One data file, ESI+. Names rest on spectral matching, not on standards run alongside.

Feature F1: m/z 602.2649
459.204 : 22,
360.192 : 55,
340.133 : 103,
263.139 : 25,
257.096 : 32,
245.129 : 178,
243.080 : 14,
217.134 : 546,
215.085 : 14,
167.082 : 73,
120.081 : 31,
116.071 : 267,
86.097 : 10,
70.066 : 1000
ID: C29H40N5O7S+; most likely C29H39N5O7S as [M+H]+. No structure assigned. Class: Polypeptides. RT 7.5 min.
Structure candidates for C29H39N5O7S [M+H]+, most likely first: 0.21 CSCCC(NC(=O)C1CCC(=O)N1)C(=O)N1CCCC1C(=O)NC(Cc1ccccc1)C(=O)N1CCCC1C(=O)O (in silico); 0.79 not listed
Annotated peaks: 340.133: C15H22N3O4S+; 245.129: C14H17N2O2+; 217.134: C13H17N2O+; 167.082: C8H11N2O2+; 116.071: C5H10NO2+; 70.066: C4H8N+

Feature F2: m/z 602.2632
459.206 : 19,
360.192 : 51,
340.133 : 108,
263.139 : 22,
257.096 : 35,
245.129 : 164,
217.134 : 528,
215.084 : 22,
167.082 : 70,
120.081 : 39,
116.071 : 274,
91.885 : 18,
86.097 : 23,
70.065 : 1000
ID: C29H40N5O7S+; most likely C29H39N5O7S as [M+H]+. No structure assigned. Class: Polypeptides. RT 7.6 min.
Structure candidates for C29H39N5O7S [M+H]+, most likely first: 0.21 CSCCC(NC(=O)C1CCC(=O)N1)C(=O)N1CCCC1C(=O)NC(Cc1ccccc1)C(=O)N1CCCC1C(=O)O (in silico); 0.79 not listed
Annotated peaks: 340.133: C15H22N3O4S+; 245.129: C14H17N2O2+; 217.134: C13H17N2O+; 167.082: C8H11N2O2+; 116.071: C5H10NO2+; 70.065: C4H8N+

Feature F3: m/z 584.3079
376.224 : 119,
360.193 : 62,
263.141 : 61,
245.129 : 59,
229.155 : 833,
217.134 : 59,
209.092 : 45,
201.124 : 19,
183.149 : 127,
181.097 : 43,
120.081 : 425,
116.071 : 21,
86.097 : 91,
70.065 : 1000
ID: C30H42N5O7+; most likely C30H41N5O7 as [M+H]+. No structure assigned. Class: Polypeptides. RT 7.6 min.
Structure candidates for C30H41N5O7 [M+H]+, most likely first: 0.11 CCC(C)C(NC(=O)C1CCCN1C(=O)C(Cc1ccccc1)NC(=O)C1CCCN1C(=O)C1CCC(=O)N1)C(=O)O (in silico); 0.03 CC(C)CC(NC(=O)C1CCCN1C(=O)C(Cc1ccccc1)NC(=O)C1CCCN1C(=O)C1CCC(=O)N1)C(=O)O (in silico); 0.86 not listed
Annotated peaks: 376.224: C20H30N3O4+; 360.193: C19H26N3O4+; 245.129: C14H17N2O2+; 229.155: C11H21N2O3+; 217.134: C13H17N2O+; 209.092: C10H13N2O3+; 183.149: C10H19N2O+; 181.097: C9H13N2O2+; 120.081: C8H10N+; 86.097: C5H12N+; 70.065: C4H8N+

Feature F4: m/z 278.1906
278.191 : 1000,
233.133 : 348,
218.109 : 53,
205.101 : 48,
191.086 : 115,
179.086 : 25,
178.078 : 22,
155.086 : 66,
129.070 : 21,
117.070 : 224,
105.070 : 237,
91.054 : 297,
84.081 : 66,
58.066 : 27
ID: [M+H]+, C20H23N, CN(C)CCC=C1c2ccccc2CCc2ccccc21, Amitriptyline [level 2]. Belongs to Benzenoids / Dibenzocycloheptenes. RT 7.6 min.
Annotated peaks: 278.191: C20H24N+ precursor; 233.133: C18H17+; 218.109: C17H14+•; 205.101: C16H13+; 191.086: C15H11+; 179.086: C14H11+; 155.086: C12H11+; 129.070: C10H9+; 117.070: C9H9+; 105.070: C8H9+; 91.054: C7H7+ benzyl/tropylium; 84.081: C5H10N+; 58.066: C3H8N+ dimethyliminium

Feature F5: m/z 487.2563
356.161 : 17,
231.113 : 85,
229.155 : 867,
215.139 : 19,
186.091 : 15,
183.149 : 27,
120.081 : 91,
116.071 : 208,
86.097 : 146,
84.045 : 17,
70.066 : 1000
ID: Ion formula C25H35N4O6+; adduct and structure open. RT 7.6 min.
Annotated peaks: 231.113: C13H15N2O2+; 229.155: C11H21N2O3+; 120.081: C8H10N+; 116.071: C5H10NO2+; 86.097: C5H12N+; 70.066: C4H8N+

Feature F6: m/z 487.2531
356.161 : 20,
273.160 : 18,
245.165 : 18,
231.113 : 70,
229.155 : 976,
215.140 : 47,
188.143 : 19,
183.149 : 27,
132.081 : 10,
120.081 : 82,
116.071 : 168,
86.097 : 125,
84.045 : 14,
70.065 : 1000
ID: Ion formula C25H35N4O6+; adduct and structure open. RT 7.6 min.
Annotated peaks: 231.113: C13H15N2O2+; 229.155: C11H21N2O3+; 215.140: C10H19N2O3+; 120.081: C8H10N+; 116.071: C5H10NO2+; 86.097: C5H12N+; 70.065: C4H8N+

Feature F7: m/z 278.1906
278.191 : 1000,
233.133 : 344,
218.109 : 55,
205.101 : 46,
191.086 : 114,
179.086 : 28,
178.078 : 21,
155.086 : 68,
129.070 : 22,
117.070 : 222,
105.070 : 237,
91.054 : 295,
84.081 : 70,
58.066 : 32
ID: Putatively Amitriptyline (C20H23N, [M+H]+): CN(C)CCC=C1c2ccccc2CCc2ccccc21. Class: Benzenoids > Dibenzocycloheptenes. RT 7.7 min.
Annotated peaks: 278.191: C20H24N+ precursor; 233.133: C18H17+; 218.109: C17H14+•; 205.101: C16H13+; 191.086: C15H11+; 179.086: C14H11+; 155.086: C12H11+; 129.070: C10H9+; 117.070: C9H9+; 105.070: C8H9+; 91.054: C7H7+ benzyl/tropylium; 84.081: C5H10N+; 58.066: C3H8N+ dimethyliminium

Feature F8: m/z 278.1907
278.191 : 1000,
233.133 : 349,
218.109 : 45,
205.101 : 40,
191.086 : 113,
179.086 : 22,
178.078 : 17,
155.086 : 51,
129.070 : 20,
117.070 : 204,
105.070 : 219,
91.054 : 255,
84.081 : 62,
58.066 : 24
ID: [M+H]+, C20H23N, CN(C)CCC=C1c2ccccc2CCc2ccccc21, Amitriptyline [level 2]. (Benzenoids > Dibenzocycloheptenes). RT 7.9 min.
Annotated peaks: 278.191: C20H24N+ precursor; 233.133: C18H17+; 218.109: C17H14+•; 205.101: C16H13+; 191.086: C15H11+; 179.086: C14H11+; 155.086: C12H11+; 129.070: C10H9+; 117.070: C9H9+; 105.070: C8H9+; 91.054: C7H7+ benzyl/tropylium; 84.081: C5H10N+; 58.066: C3H8N+ dimethyliminium

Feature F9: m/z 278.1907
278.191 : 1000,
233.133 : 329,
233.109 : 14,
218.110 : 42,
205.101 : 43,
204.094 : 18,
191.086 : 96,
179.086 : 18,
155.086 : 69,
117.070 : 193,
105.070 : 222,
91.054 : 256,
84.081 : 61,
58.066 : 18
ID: Neutral formula C20H23N ([M+H]+); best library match Amitriptyline, SMILES CN(C)CCC=C1c2ccccc2CCc2ccccc21. Class: Benzenoids / Dibenzocycloheptenes. RT 8.0 min.
Annotated peaks: 278.191: C20H24N+ precursor; 233.133: C18H17+; 218.110: C17H14+•; 205.101: C16H13+; 191.086: C15H11+; 179.086: C14H11+; 155.086: C12H11+; 117.070: C9H9+; 105.070: C8H9+; 91.054: C7H7+ benzyl/tropylium; 84.081: C5H10N+; 58.066: C3H8N+ dimethyliminium

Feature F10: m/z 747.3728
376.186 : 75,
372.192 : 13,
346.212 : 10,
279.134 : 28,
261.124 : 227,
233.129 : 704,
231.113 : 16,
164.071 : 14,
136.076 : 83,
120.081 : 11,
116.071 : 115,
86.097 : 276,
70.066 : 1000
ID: Ion formula C39H51N6O9+; adduct and structure open. Class: Polypeptides. RT 8.0 min.
Annotated peaks: 376.186: C19H26N3O5+; 261.124: C14H17N2O3+; 233.129: C13H17N2O2+; 136.076: C8H10NO+; 116.071: C5H10NO2+; 86.097: C5H12N+; 70.066: C4H8N+

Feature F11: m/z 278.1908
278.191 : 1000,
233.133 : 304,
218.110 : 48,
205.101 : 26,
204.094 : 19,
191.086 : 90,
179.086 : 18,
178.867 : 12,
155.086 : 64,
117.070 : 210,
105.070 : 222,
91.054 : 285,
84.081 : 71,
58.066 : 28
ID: Neutral formula C20H23N ([M+H]+); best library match Amitriptyline, SMILES CN(C)CCC=C1c2ccccc2CCc2ccccc21. Class: Dibenzocycloheptenes. RT 8.1 min.
Annotated peaks: 278.191: C20H24N+ precursor; 233.133: C18H17+; 218.110: C17H14+•; 205.101: C16H13+; 191.086: C15H11+; 179.086: C14H11+; 155.086: C12H11+; 117.070: C9H9+; 105.070: C8H9+; 91.054: C7H7+ benzyl/tropylium; 84.081: C5H10N+; 58.066: C3H8N+ dimethyliminium

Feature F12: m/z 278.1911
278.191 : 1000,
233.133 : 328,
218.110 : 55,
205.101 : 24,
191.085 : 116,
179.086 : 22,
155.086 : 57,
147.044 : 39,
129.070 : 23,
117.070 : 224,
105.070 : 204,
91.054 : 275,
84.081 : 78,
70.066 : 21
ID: Neutral formula C20H23N ([M+H]+); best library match Amitriptyline, SMILES CN(C)CCC=C1c2ccccc2CCc2ccccc21. (Benzenoids / Dibenzocycloheptenes). RT 8.2 min.
Annotated peaks: 278.191: C20H24N+ precursor; 233.133: C18H17+; 218.110: C17H14+•; 205.101: C16H13+; 191.085: C15H11+; 179.086: C14H11+; 155.086: C12H11+; 129.070: C10H9+; 117.070: C9H9+; 105.070: C8H9+; 91.054: C7H7+ benzyl/tropylium; 84.081: C5H10N+

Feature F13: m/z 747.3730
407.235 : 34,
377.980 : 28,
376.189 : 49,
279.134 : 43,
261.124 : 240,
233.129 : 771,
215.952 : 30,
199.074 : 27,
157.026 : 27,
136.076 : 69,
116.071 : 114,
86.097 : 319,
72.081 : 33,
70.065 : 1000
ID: C39H51N6O9+; most likely C39H50N6O9 as [M+H]+. No structure assigned. Class: Polypeptides. RT 8.2 min.
Structure candidates for C39H50N6O9 [M+H]+, most likely first: 0.10 CC(C)CC(NC(=O)C(Cc1ccccc1)NC(=O)C1CCC(=O)N1)C(=O)N1CCCC1C(=O)NC(Cc1ccc(O)cc1)C(=O)N1CCCC1C(=O)O (in silico); 0.90 not listed
Annotated peaks: 261.124: C14H17N2O3+; 233.129: C13H17N2O2+; 136.076: C8H10NO+; 116.071: C5H10NO2+; 86.097: C5H12N+; 70.065: C4H8N+

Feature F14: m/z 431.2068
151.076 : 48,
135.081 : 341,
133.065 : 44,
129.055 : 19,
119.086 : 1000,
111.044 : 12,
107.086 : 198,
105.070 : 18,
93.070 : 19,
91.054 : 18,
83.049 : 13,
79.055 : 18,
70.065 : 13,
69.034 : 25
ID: Best ion formula, uncertain: C24H31O7+. RT 9.0 min.
Annotated peaks: 151.076: C9H11O2+; 135.081: C9H11O+; 133.065: C9H9O+; 119.086: C9H11+; 107.086: C8H11+

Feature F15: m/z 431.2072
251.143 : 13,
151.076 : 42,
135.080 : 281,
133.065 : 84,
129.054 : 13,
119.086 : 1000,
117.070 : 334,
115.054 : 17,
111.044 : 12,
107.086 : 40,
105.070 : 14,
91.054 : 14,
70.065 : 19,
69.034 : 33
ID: Best ion formula, uncertain: C24H31O7+. RT 9.3 min.
Annotated peaks: 151.076: C9H11O2+; 135.080: C9H11O+; 133.065: C9H9O+; 119.086: C9H11+; 117.070: C9H9+; 107.086: C8H11+

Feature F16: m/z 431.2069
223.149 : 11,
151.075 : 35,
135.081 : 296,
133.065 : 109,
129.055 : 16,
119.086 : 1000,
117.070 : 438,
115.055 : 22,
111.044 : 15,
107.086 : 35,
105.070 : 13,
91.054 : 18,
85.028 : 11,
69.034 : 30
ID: Best ion formula, uncertain: C24H31O7+. RT 9.4 min.
Annotated peaks: 135.081: C9H11O+; 133.065: C9H9O+; 119.086: C9H11+; 117.070: C9H9+

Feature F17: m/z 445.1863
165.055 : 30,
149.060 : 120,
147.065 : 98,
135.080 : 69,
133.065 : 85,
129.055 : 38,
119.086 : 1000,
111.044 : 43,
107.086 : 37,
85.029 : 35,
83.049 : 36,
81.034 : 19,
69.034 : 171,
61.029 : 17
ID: Ion formula C24H29O8+; adduct and structure open. RT 9.6 min.
Annotated peaks: 149.060: C9H9O2+; 147.065: C6H11O4+; 135.080: C9H11O+; 133.065: C9H9O+; 119.086: C9H11+; 111.044: C6H7O2+; 69.034: C4H5O+

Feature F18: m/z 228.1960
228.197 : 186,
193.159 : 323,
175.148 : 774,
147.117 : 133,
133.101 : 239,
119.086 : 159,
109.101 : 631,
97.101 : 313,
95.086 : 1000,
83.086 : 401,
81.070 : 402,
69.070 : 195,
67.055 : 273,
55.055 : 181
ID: Ion formula C13H26NO2+; adduct and structure open. Class: Fatty Acyls. RT 9.6 min.
Annotated peaks: 228.197: C13H26NO2+ precursor; 193.159: C13H21O+; 175.148: C13H19+; 147.117: C11H15+; 133.101: C10H13+; 119.086: C9H11+; 109.101: C8H13+; 97.101: C7H13+; 95.086: C7H11+; 83.086: C6H11+; 81.070: C6H9+; 69.070: C5H9+; 67.055: C5H7+; 55.055: C4H7+

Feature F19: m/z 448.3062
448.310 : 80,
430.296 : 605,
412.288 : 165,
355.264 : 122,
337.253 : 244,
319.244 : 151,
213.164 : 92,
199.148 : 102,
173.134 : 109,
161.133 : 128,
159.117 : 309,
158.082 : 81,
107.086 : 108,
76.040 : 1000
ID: C26H42NO5+; most likely C26H41NO5 as [M+H]+. No structure assigned. Class: Steroids and steroid derivatives. RT 9.7 min.
Structure candidates for C26H41NO5 [M+H]+, most likely first: 0.18 7-oxo-glycolithocholate, CC(CCC(=O)NCC(=O)O)C1CCC2C3C(=O)CC4CC(O)CCC4(C)C3CCC12C; 0.03 CC(CCC(=O)NCC(=O)O)C1CCC2C3CC(=O)C4CC(O)CCC4(C)C3CCC12C (in silico); 0.79 not listed
Annotated peaks: 448.310: C26H42NO5+ precursor; 430.296: C26H40NO4+; 355.264: C24H35O2+; 337.253: C24H33O+; 319.244: C24H31+; 213.164: C16H21+; 199.148: C15H19+; 173.134: C13H17+; 161.133: C12H17+; 159.117: C12H15+; 158.082: C7H12NO3+; 107.086: C8H11+; 76.040: C2H6NO2+

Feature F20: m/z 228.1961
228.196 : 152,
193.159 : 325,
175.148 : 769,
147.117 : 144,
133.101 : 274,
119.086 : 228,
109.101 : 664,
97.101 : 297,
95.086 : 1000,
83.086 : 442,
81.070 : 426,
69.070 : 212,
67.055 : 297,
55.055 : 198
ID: Ion formula C13H26NO2+; adduct and structure open. Class: Fatty Acyls. RT 9.8 min.
Annotated peaks: 228.196: C13H26NO2+ precursor; 193.159: C13H21O+; 175.148: C13H19+; 147.117: C11H15+; 133.101: C10H13+; 119.086: C9H11+; 109.101: C8H13+; 97.101: C7H13+; 95.086: C7H11+; 83.086: C6H11+; 81.070: C6H9+; 69.070: C5H9+; 67.055: C5H7+; 55.055: C4H7+

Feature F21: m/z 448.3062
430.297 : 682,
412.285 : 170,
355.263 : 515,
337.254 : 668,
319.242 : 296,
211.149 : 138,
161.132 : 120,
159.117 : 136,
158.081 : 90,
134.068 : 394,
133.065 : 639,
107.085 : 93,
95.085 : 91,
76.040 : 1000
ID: Ion formula C26H42NO5+; adduct and structure open. Class: Steroids and steroid derivatives. RT 9.8 min.
Annotated peaks: 430.297: C26H40NO4+; 412.285: C26H38NO3+; 355.263: C24H35O2+; 337.254: C24H33O+; 319.242: C24H31+; 211.149: C16H19+; 161.132: C12H17+; 159.117: C12H15+; 158.081: C7H12NO3+; 133.065: C9H9O+; 107.085: C8H11+; 95.085: C7H11+; 76.040: C2H6NO2+

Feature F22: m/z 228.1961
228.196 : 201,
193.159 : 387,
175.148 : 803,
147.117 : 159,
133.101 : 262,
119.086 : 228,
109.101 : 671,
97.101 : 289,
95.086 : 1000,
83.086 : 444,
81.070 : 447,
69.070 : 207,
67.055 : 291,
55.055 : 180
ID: Ion formula C13H26NO2+; adduct and structure open. Class: Fatty Acyls. RT 9.9 min.
Annotated peaks: 228.196: C13H26NO2+ precursor; 193.159: C13H21O+; 175.148: C13H19+; 147.117: C11H15+; 133.101: C10H13+; 119.086: C9H11+; 109.101: C8H13+; 97.101: C7H13+; 95.086: C7H11+; 83.086: C6H11+; 81.070: C6H9+; 69.070: C5H9+; 67.055: C5H7+; 55.055: C4H7+

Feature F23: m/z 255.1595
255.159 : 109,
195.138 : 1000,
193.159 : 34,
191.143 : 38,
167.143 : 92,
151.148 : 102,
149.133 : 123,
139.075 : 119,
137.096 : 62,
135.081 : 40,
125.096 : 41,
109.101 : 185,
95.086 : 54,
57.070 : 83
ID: Ion formula C14H23O4+; adduct and structure open. RT 9.9 min.
Annotated peaks: 255.159: C14H23O4+ precursor; 195.138: C12H19O2+; 167.143: C11H19O+; 151.148: C11H19+; 149.133: C11H17+; 139.075: C8H11O2+; 137.096: C9H13O+; 135.081: C9H11O+; 125.096: C8H13O+; 109.101: C8H13+; 95.086: C7H11+; 57.070: C4H9+

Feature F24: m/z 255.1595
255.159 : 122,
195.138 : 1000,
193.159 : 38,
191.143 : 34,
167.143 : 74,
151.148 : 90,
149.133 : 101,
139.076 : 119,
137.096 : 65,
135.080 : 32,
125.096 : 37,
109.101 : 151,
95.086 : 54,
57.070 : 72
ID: Ion formula C14H23O4+; adduct and structure open. RT 10.1 min.
Annotated peaks: 255.159: C14H23O4+ precursor; 195.138: C12H19O2+; 167.143: C11H19O+; 151.148: C11H19+; 149.133: C11H17+; 139.076: C8H11O2+; 137.096: C9H13O+; 109.101: C8H13+; 95.086: C7H11+; 57.070: C4H9+

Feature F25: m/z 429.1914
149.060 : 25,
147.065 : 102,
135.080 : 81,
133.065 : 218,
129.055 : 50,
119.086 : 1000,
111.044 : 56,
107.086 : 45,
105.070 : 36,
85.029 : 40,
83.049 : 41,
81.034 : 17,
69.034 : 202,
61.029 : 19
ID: Ion formula C24H29O7+; adduct and structure open. RT 10.2 min.
Annotated peaks: 147.065: C6H11O4+; 135.080: C9H11O+; 133.065: C9H9O+; 129.055: C6H9O3+; 119.086: C9H11+; 111.044: C6H7O2+; 107.086: C8H11+; 85.029: C4H5O2+; 83.049: C5H7O+; 69.034: C4H5O+

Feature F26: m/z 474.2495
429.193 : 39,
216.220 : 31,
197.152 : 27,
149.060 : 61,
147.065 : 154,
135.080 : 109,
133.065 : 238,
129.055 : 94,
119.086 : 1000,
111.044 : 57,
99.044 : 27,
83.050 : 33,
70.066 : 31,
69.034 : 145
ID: Unassigned. RT 10.3 min.

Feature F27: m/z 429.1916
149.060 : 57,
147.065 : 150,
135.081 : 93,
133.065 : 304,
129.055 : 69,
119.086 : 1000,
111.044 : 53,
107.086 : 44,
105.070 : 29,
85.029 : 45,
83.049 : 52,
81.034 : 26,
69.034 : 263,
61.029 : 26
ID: Ion formula C24H29O7+; adduct and structure open. RT 10.4 min.
Annotated peaks: 149.060: C9H9O2+; 147.065: C6H11O4+; 135.081: C9H11O+; 133.065: C9H9O+; 129.055: C6H9O3+; 119.086: C9H11+; 111.044: C6H7O2+; 107.086: C8H11+; 85.029: C4H5O2+; 83.049: C5H7O+; 69.034: C4H5O+

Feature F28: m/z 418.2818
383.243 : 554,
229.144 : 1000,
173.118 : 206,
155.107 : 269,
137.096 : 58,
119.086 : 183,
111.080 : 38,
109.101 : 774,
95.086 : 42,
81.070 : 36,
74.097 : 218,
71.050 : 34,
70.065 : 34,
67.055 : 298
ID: Ion formula C21H40NO7+; adduct and structure open. RT 10.8 min.
Annotated peaks: 383.243: C21H35O6+; 229.144: C12H21O4+; 173.118: C9H17O3+; 155.107: C9H15O2+; 137.096: C9H13O+; 119.086: C9H11+; 109.101: C8H13+; 95.086: C7H11+; 67.055: C5H7+

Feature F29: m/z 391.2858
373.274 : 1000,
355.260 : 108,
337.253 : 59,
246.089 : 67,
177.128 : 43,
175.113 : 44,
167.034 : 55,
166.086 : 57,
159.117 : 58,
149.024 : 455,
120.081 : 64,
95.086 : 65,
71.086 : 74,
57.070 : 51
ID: Best ion formula, uncertain: C24H39O4+. RT 11.0 min.
Annotated peaks: 373.274: C24H37O3+; 337.253: C24H33O+; 177.128: C12H17O+; 175.113: C12H15O+; 167.034: C8H7O4+; 159.117: C12H15+; 149.024: C8H5O3+; 95.086: C7H11+; 71.086: C5H11+; 57.070: C4H9+

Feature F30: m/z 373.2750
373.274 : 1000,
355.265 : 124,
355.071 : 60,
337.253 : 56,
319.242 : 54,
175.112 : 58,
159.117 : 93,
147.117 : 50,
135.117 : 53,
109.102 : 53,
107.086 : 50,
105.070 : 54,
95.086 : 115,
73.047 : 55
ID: Ion formula C24H37O3+; adduct and structure open. Class: Steroids and steroid derivatives. RT 11.0 min.
Structure candidates, most likely first: 0.08 CC12CCC(O)CC1=CC(=O)C1C2CCC2(C)C(C3CCCCO3)CCC12 as [M+H]+; 0.05 CC(CCC(=O)O)C1CCC2C3CC(=O)C4CC=CCC4(C)C3CCC12C as [M+H]+ (in silico); 0.05 CC(CCC(=O)O)C1CCC2C3CC(=O)C4CC(O)CCC4(C)C3CCC12C as [M+H-H2O]+; 0.82 not listed
Annotated peaks: 373.274: C24H37O3+ precursor; 355.265: C24H35O2+; 337.253: C24H33O+; 319.242: C24H31+; 175.112: C12H15O+; 159.117: C12H15+; 147.117: C11H15+; 135.117: C10H15+; 109.102: C8H13+; 107.086: C8H11+; 105.070: C8H9+; 95.086: C7H11+

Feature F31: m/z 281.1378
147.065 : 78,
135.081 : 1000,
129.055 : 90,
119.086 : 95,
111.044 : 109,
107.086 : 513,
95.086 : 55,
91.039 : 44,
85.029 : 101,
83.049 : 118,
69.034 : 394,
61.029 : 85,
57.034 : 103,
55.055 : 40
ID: Ion formula C15H21O5+; adduct and structure open. RT 11.2 min.
Structure candidates for C15H22O6 [M+H-H2O]+, most likely first: 0.27 Cc1ccc(C2OC(CO)C(O)C(C(O)CO)O2)cc1C; 0.09 Cc1ccc(C2OCC(O)C(C(O)C(O)CO)O2)cc1C; 0.07 Cc1ccc(C2OCC(O)C(C(O)C(O)CO)O2)c(C)c1; 0.57 not listed
Annotated peaks: 147.065: C6H11O4+; 135.081: C9H11O+; 129.055: C6H9O3+; 119.086: C9H11+; 111.044: C6H7O2+; 107.086: C8H11+; 95.086: C7H11+; 91.039: C3H7O3+; 85.029: C4H5O2+; 83.049: C5H7O+; 69.034: C4H5O+; 61.029: C2H5O2+; 57.034: C3H5O+

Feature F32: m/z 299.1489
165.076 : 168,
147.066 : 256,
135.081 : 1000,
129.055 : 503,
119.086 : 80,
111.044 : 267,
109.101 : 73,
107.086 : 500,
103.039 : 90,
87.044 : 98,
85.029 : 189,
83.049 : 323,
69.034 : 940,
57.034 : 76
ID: C15H23O6+; most likely C15H22O6 as [M+H]+. No structure assigned. RT 11.2 min.
Structure candidates for C15H22O6 [M+H]+, most likely first: 0.14 Cc1ccc(C2OCC(O)C(C(O)C(O)CO)O2)cc1C; 0.11 Cc1ccc(C2OC(CO)C(O)C(C(O)CO)O2)cc1C; 0.05 Cc1ccc(C2OCC(O)C(C(O)C(O)CO)O2)c(C)c1; 0.70 not listed
Annotated peaks: 165.076: C6H13O5+; 147.066: C6H11O4+; 135.081: C9H11O+; 129.055: C6H9O3+; 119.086: C9H11+; 111.044: C6H7O2+; 109.101: C8H13+; 107.086: C8H11+; 103.039: C4H7O3+; 87.044: C4H7O2+; 85.029: C4H5O2+; 83.049: C5H7O+; 69.034: C4H5O+; 57.034: C3H5O+

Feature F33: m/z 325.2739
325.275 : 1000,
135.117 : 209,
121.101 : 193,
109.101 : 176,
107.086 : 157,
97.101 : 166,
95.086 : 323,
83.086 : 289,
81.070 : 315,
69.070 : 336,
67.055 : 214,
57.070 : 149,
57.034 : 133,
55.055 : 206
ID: Ion formula C20H37O3+; adduct and structure open. Class: Glycerolipids. RT 11.3 min.
Annotated peaks: 325.275: C20H37O3+ precursor; 135.117: C10H15+; 121.101: C9H13+; 109.101: C8H13+; 107.086: C8H11+; 97.101: C7H13+; 95.086: C7H11+; 83.086: C6H11+; 81.070: C6H9+; 69.070: C5H9+; 67.055: C5H7+; 57.070: C4H9+; 57.034: C3H5O+; 55.055: C4H7+

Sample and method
Acquired on: Q Exactive
This injection: extract: C18 SPE, methanol-water (1:1); treatment: no food extract (control); run type: medium control; time: 72 h; medium: PSB; method: C18 reverse phase, positive mode, Q Exactive
Dataset: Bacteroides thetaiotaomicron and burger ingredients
